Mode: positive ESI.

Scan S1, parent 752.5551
strong (>30%): 613.550 392.293 361.270 [C23H37O3+] 184.073
medium (5-30%): 611.545 389.299 363.290 362.280 [C19H41NO3P+] 307.297 [C21H39O+] 294.318
-> The ion is C43H79NO7P+. Class: Glycerophospholipids. Elutes at 832 s.

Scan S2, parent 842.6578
strong (>30%): 184.072
medium (5-30%): 842.663 [C48H93NO8P+ (precursor)] 660.624 [C43H82NO3+] 659.591 658.578 [C42H76NO4+] 657.567 656.564 655.572 185.072
weak (<5%): 354.296
-> [M+H]+ of PC 40:2, C48H92NO8P (rule-based lipid annotation). Elutes at 667 s.

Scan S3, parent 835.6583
strong (>30%): 184.073
medium (5-30%): 835.668 [C47H93N2NaO6P+ (precursor)] 777.539 776.592 [C44H84NNaO6P+ (loss of C3H9N)] 654.607 653.544 652.594 651.534 185.074 146.981 [C2H5NaO4P+]
-> The ion is C47H93N2NaO6P+. Class: Sphingolipids. Elutes at 782 s.

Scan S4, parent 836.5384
strong (>30%): 651.532 184.073
medium (5-30%): 655.567 [C43H75O4+] 653.546 [C43H73O4+] 652.534 398.272 267.266 [C18H35O+] 207.997 185.075 146.980 [C3HNO6+•]
-> Likely formula C46H78NO10P ([M+H]+, ion C46H79NO10P+). Class: Glycerophospholipids. Elutes at 818 s.

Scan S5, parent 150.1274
strong (>30%): 150.126 [C10H16N+ (precursor)] 135.103 [C9H13N+•] 134.096 [C9H12N+ (loss of CH4)]
medium (5-30%): 148.088 136.105 133.075 120.082 109.074 95.062 92.049 [C6H6N+ (loss of C4H10)]
-> The ion is C10H16N+. Elutes at 975 s.

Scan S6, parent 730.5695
strong (>30%): 339.288 [C21H39O3+] 184.072
medium (5-30%): 592.558 591.559 589.552 [C39H73O3+] 390.278 367.318 [C23H43O3+] 340.291 337.273 [C21H37O3+] 95.084
-> The ion is C41H81NO7P+. Class: Glycerophospholipids. Elutes at 827 s.

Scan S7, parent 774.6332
strong (>30%): 184.072
medium (5-30%): 774.632 [C44H89NO7P+ (precursor)] 634.587 [C37H81NO4P+] 632.565 631.563 [C41H75O4+] 386.275 385.273 [C25H37O3+] 308.311 194.999 164.006
-> Level 3: PC O-36:1 | C44H88NO7P | [M+H]+. Sum composition; the individual chains are not resolved. Elutes at 845 s.

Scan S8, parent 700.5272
strong (>30%): 339.288 [C21H39O3+] 184.072
medium (5-30%): 561.520 [C37H69O3+] 364.263 [C25H34NO+] 340.294 337.270 [C21H37O3+] 313.276 [C22H35N+•] 312.260 266.281 [C18H36N+] 185.079 [C9H13O4+]
-> The ion is C39H75NO7P+. Class: Glycerophospholipids. Elutes at 804 s.

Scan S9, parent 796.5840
strong (>30%): 656.575 [C39H79NO4P+] 655.557 184.073
medium (5-30%): 738.549 [C43H79O7P+•] 659.592 653.547 652.533 434.338 203.175 133.102
-> The ion is C45H83NO8P+. Class: Glycerophospholipids. Elutes at 835 s.

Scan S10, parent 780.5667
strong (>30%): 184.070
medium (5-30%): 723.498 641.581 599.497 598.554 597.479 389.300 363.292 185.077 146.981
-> No annotation. Elutes at 714 s.

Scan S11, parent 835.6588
strong (>30%): 184.072
medium (5-30%): 835.663 [C47H93N2NaO6P+ (precursor)] 833.649 778.601 [C44H86NNaO6P+ (loss of C3H7N)] 776.583 653.592 653.554 652.599 651.536 146.981 [C2H5NaO4P+]
-> The ion is C47H93N2NaO6P+. Class: Sphingolipids. Elutes at 735 s.

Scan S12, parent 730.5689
strong (>30%): 339.290 184.073
medium (5-30%): 591.564 589.560 587.540 [C39H71O3+] 367.321 [C23H43O3+] 365.307 340.292 337.266 109.101 [C8H13+]
-> Best ion formula, uncertain: C41H81NO7P+. Elutes at 680 s.

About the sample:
Study organism: Mus musculus
MS platform: maXis
Preparation in this study: Aqueous and organic extraction fractions; LC-MS on a Bruker maXis QTOF.
Project: Mouse dataset
Tags: Mouse
Accession: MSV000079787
